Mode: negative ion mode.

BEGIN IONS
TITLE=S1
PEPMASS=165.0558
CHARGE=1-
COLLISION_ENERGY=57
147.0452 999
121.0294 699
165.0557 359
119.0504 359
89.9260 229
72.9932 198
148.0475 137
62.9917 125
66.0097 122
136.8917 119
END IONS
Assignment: Composition C9H9O3-; not identified further. (p = 1.00). Elutes at 109 s.

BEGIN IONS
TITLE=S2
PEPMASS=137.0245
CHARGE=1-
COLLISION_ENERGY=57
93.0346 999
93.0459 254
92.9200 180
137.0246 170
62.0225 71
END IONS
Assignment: Composition C7H5O3-; not identified further. (p = 0.99). Elutes at 95 s.

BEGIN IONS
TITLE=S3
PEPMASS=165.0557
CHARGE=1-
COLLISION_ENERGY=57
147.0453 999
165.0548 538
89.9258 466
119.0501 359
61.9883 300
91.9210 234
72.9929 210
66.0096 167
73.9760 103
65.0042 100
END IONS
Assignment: Composition C9H9O3-; not identified further. (p = 1.00). Elutes at 122 s.

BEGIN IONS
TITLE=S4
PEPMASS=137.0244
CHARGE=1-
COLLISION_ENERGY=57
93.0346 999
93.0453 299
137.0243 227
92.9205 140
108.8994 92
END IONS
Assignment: Composition C7H5O3-; not identified further. (p = 0.99). Elutes at 86 s.

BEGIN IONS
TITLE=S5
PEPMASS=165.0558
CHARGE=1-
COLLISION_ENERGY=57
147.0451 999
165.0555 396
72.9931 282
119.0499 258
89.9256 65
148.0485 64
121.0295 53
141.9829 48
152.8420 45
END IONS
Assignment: Peaks explained: 147.0451 C9H7O2-, 121.0295 C7H5O2-, 119.0499 C8H7O-, 72.9931 C2HO3-. Composition C9H9O3-; not identified further. (p = 1.00). Elutes at 118 s.

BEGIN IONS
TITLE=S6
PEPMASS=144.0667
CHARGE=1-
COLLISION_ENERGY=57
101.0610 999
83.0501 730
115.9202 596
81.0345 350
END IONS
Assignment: Fragment formulas: 101.0610 C5H9O2-, 83.0501 C5H7O-. C6H10NO3-; most likely C6H11NO3 as [M-H]-. No structure assigned. (p = 0.92). Elutes at 121 s.
Structure candidates for C6H11NO3 [M-H]-, most likely first: Allysine, NC(CCCC=O)C(=O)O, p=0.34 | adipamic acid, NC(=O)CCCCC(=O)O, p=0.04 | other, p=0.62

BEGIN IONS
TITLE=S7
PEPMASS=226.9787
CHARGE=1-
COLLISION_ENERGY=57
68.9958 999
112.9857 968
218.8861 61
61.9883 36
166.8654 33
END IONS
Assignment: Composition C4HF6O4-; not identified further. (p = 0.95). Elutes at 77 s.

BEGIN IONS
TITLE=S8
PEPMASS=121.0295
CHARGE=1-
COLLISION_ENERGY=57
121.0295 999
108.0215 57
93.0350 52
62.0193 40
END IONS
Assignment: C7H5O2-; most likely C7H6O2 as [M-H]-. No structure assigned. (p = 0.95). Elutes at 80 s.
Structure candidates for C7H6O2 [M-H]-, most likely first: 2-Hydroxybenzaldehyde, O=Cc1ccccc1O, p=0.43 | 3-Hydroxybenzaldehyde, O=Cc1cccc(O)c1, p=0.09 | other, p=0.48

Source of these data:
Species named by the depositors: Eggerthella lenta
Instrument: Thermo Q Exactive HF hybrid Orbitrap
This injection: material: Bacterial culture supernatant; time: 56; sample: R_c_TP4i_3
Dataset: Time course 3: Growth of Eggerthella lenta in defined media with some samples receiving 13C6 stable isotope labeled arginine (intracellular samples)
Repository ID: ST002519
